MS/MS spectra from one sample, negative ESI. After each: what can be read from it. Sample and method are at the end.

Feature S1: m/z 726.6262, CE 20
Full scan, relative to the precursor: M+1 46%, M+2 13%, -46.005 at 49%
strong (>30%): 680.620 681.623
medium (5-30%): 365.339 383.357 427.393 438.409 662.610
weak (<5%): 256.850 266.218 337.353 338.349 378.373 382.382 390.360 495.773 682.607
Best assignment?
Composition C43H84NO7-; not identified further. Likely class: Sphingolipids. Retention time: 5.7 min.
Peak formulas, by exact mass: 680.620: C42H82NO5- (CH2O2 lost); 662.610: C42H80NO4- (CH2O2 + H2O lost)

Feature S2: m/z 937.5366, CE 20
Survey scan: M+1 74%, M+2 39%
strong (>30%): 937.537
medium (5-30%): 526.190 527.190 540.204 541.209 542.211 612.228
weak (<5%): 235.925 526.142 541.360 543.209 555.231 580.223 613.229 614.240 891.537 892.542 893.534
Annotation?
Unassigned. Retention time: 5.6 min.

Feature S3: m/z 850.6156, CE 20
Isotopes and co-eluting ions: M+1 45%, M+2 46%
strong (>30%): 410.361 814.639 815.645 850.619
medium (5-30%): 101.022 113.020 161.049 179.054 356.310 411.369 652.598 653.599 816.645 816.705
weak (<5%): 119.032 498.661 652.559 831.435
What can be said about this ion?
[M+Cl]- of HexCer 40:1;O4, C46H89NO10. Retention time: 4.8 min.
Peak formulas, by exact mass: 850.619: C46H89ClNO10- (precursor); 814.639: C46H88NO10- (HCl lost); 356.310: C22H43ClN-

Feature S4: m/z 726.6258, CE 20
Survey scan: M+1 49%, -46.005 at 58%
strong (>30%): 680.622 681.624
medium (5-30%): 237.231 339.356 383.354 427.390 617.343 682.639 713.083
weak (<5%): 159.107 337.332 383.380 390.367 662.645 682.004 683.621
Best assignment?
Composition C43H84NO7-; not identified further. Retention time: 5.6 min.
Peak formulas, by exact mass: 682.639: C42H84NO5- (CO2 lost); 680.622: C42H82NO5- (CH2O2 lost); 383.354: C24H47O3-

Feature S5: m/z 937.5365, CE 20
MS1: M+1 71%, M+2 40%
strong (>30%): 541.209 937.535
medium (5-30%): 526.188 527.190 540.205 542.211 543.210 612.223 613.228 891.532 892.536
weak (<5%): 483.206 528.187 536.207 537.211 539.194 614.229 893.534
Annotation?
Unknown. Retention time: 5.2 min.

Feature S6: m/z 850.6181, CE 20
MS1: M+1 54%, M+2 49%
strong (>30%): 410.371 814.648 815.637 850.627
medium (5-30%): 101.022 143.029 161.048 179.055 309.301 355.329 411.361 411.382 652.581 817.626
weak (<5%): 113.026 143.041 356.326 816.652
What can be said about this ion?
[M+Cl]- of HexCer 40:1;O4, C46H89NO10. Retention time: 4.8 min.
Peak formulas, by exact mass: 850.627: C46H89ClNO10- (precursor); 814.648: C46H88NO10- (HCl lost); 652.581: C41H79ClNO2-; 411.382: C26H51O3-; 411.361: C29H47O-; 179.055: C6H11O6-; 143.029: C7H8ClO-; 113.026: C5H5O3-

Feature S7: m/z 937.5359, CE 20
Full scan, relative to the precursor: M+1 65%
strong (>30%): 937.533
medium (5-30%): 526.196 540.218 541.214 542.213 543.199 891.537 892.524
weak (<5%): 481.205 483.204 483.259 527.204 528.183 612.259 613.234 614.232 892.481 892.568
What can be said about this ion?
Not annotated. Retention time: 5.4 min.

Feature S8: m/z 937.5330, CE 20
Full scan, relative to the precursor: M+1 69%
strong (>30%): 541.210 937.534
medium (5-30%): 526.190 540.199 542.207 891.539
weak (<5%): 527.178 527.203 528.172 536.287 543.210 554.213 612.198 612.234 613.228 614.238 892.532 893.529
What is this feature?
Not annotated. Retention time: 5.5 min.

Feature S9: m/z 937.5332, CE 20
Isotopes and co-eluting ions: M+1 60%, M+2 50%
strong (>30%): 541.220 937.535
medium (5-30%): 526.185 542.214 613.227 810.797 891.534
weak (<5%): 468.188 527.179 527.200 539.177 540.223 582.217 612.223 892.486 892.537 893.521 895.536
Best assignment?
Unassigned. Retention time: 5.6 min.

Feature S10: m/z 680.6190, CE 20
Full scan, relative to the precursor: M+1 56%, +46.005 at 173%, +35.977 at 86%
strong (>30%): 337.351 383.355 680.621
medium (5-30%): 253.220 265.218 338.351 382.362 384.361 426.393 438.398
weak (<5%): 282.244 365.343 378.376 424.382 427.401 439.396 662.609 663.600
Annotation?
Composition C42H82NO5-; not identified further. Likely class: Sphingolipids. Retention time: 5.7 min.
Peak formulas, by exact mass: 680.621: C42H82NO5- (precursor); 663.600: C42H79O5- (NH3 lost); 662.609: C42H80NO4- (H2O lost); 438.398: C27H52NO3-; 426.393: C26H52NO3-; 424.382: C26H50NO3-; 383.355: C24H47O3-; 378.376: C25H48NO-; 365.343: C24H45O2-; 337.351: C23H45O-; 282.244: C17H32NO2-; 265.218: C17H29O2-; 253.220: C16H29O2-

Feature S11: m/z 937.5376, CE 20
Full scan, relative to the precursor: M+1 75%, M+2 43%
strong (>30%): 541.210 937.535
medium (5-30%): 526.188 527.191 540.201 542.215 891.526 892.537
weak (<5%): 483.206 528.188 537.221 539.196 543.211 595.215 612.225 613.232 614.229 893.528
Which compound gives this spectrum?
No confident match or formula. Retention time: 5.3 min.

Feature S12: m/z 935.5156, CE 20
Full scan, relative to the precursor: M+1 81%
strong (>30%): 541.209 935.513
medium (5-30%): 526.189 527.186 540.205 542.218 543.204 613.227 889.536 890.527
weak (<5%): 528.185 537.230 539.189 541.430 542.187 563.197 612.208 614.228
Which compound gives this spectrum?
Not annotated. Retention time: 4.9 min.

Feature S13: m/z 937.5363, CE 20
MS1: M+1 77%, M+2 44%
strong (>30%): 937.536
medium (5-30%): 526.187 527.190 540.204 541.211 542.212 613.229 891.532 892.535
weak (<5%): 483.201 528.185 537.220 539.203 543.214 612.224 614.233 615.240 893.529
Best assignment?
Not annotated. Retention time: 5.3 min.

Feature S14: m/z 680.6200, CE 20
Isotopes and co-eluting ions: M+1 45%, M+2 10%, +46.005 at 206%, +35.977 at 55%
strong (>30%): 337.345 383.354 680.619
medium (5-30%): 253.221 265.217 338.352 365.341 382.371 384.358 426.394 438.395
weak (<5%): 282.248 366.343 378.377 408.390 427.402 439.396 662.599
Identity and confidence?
Ion C42H82NO5-, likely [M-H]- of C42H83NO5; structure open. Retention time: 5.7 min.
Peak formulas, by exact mass: 680.619: C42H82NO5- (precursor); 438.395: C27H52NO3-; 426.394: C26H52NO3-; 383.354: C24H47O3-; 382.371: C24H48NO2-; 378.377: C25H48NO-; 365.341: C24H45O2-; 337.345: C23H45O-; 265.217: C17H29O2-

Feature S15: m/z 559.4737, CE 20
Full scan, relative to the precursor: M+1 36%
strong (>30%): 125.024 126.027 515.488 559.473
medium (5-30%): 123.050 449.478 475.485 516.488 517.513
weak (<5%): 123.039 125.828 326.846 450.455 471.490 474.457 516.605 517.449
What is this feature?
Ion C36H63O4-, likely [M-H]- of C36H64O4; structure open. Retention time: 5.5 min.
Possible structures for C36H64O4 [M-H]- (probability): CCCCCCCCCCCCCCCCCCCCCCCCCCCCCC(=O)c1c(O)cc(O)cc1O (in silico), p=0.12; none of these, p=0.88
Peak formulas, by exact mass: 559.473: C36H63O4- (precursor); 515.488: C35H63O2- (CO2 lost); 475.485: C33H63O- (C3O3 lost); 125.024: C6H5O3-

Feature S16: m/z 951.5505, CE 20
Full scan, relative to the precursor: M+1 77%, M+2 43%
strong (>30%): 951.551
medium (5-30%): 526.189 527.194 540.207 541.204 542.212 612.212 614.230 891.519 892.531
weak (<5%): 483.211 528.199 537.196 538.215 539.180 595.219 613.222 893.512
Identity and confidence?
Not annotated. Retention time: 5.2 min.

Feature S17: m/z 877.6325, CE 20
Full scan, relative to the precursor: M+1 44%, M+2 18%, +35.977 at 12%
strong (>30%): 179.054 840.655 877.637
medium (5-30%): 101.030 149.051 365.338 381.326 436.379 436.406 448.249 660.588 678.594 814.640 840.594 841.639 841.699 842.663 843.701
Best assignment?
Not annotated. Retention time: 4.8 min.

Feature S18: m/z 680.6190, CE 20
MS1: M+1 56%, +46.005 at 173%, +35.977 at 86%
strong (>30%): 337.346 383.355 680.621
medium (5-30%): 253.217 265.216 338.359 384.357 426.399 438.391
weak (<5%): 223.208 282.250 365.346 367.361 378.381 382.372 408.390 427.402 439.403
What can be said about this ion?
Ion C42H82NO5-, likely [M-H]- of C42H83NO5; structure open. Retention time: 5.6 min.
Peak formulas, by exact mass: 680.621: C42H82NO5- (precursor); 426.399: C26H52NO3-; 383.355: C24H47O3-; 382.372: C24H48NO2-; 367.361: C24H47O2-; 365.346: C24H45O2-; 337.346: C23H45O-; 265.216: C17H29O2-; 253.217: C16H29O2-; 223.208: C15H27O-

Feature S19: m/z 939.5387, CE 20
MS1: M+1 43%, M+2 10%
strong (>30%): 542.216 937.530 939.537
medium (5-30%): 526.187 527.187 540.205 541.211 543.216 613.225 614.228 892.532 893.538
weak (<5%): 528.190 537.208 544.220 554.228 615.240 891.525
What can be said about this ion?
No confident match or formula. Retention time: 5.5 min.

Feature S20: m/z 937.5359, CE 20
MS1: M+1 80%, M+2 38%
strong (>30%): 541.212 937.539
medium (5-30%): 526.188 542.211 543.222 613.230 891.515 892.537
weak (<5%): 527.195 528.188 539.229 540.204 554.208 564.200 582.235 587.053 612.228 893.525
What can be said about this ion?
Unknown. Retention time: 5.5 min.

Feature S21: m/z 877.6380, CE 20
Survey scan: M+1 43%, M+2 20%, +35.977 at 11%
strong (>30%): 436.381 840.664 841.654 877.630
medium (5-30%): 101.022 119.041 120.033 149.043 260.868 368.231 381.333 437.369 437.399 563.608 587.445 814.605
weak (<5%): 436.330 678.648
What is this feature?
Not annotated. Retention time: 4.8 min.

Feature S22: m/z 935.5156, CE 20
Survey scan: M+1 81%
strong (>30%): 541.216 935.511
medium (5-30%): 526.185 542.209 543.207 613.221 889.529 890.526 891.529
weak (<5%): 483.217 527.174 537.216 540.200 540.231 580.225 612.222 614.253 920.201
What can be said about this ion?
Not annotated. Retention time: 4.9 min.

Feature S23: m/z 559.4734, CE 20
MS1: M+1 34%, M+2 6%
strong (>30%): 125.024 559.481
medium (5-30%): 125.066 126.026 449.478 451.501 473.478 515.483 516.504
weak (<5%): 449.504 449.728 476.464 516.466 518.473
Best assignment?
Ion C36H63O4-, likely [M-H]- of C36H64O4; structure open. Retention time: 5.5 min.
Possible structures for C36H64O4 [M-H]- (probability): CCCCCCCCCCCCCCCCCCCCCCCCCCCCCC(=O)c1c(O)cc(O)cc1O (in silico), p=0.12; none of these, p=0.88
Peak formulas, by exact mass: 515.483: C35H63O2- (CO2 lost); 473.478: C33H61O- (C3H2O3 lost); 125.024: C6H5O3-

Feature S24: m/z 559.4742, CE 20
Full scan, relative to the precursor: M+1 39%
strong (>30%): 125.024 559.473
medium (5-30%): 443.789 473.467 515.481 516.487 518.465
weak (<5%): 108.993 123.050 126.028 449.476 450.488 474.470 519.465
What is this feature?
Ion C36H63O4-, likely [M-H]- of C36H64O4; structure open. Retention time: 5.5 min.
Possible structures for C36H64O4 [M-H]- (probability): CCCCCCCCCCCCCCCCCCCCCCCCCCCCCC(=O)c1c(O)cc(O)cc1O (in silico), p=0.12; none of these, p=0.88
Peak formulas, by exact mass: 559.473: C36H63O4- (precursor); 515.481: C35H63O2- (CO2 lost); 125.024: C6H5O3-

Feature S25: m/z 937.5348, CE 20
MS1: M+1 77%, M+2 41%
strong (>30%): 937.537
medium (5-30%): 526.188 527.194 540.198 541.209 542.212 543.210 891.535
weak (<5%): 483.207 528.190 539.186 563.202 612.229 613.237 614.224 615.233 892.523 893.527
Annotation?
No annotation. Retention time: 5.3 min.

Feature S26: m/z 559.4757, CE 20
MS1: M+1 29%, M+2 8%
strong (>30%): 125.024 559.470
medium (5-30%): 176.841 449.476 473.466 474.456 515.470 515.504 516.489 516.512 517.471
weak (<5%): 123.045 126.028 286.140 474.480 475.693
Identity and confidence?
Ion C36H63O4-, likely [M-H]- of C36H64O4; structure open. Retention time: 5.5 min.
Possible structures for C36H64O4 [M-H]- (probability): CCCCCCCCCCCCCCCCCCCCCCCCCCCCCC(=O)c1c(O)cc(O)cc1O (in silico), p=0.18; none of these, p=0.82
Peak formulas, by exact mass: 559.470: C36H63O4- (precursor); 125.024: C6H5O3-

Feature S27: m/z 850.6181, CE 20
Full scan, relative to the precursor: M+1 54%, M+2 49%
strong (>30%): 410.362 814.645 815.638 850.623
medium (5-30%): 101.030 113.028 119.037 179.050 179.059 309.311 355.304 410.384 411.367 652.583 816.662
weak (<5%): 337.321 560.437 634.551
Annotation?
[M+Cl]- of HexCer 40:1;O4, C46H89NO10. Retention time: 4.9 min.
Peak formulas, by exact mass: 850.623: C46H89ClNO10- (precursor); 814.645: C46H88NO10- (HCl lost); 652.583: C41H79ClNO2-; 634.551: C37H77ClNO4-; 410.384: C29H48N-; 410.362: C25H48NO3-; 355.304: C25H39O-; 119.037: C4H7O4-

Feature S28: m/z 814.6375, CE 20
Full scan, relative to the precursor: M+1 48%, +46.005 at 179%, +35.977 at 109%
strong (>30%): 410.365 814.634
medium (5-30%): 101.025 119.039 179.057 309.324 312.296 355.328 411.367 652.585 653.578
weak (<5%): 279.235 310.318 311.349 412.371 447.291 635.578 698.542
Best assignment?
Unassigned. Retention time: 4.9 min.

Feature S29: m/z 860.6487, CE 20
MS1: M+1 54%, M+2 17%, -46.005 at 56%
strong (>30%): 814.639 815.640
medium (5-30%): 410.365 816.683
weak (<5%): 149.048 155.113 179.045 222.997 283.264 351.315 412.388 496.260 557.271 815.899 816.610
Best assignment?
Composition C47H90NO12-; not identified further. Retention time: 4.8 min.
Peak formulas, by exact mass: 814.639: C46H88NO10- (CH2O2 lost); 410.365: C25H48NO3-

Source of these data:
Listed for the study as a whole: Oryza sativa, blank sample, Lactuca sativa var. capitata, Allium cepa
MS platform: Waters Xevo G2 Q-Tof
Sample metadata: cultivar: Early income; organism: Lactuca sativa var. capitata; tissue: leaf, stem; growth med: soil (Bonsol II, promix and vermiculite)
Data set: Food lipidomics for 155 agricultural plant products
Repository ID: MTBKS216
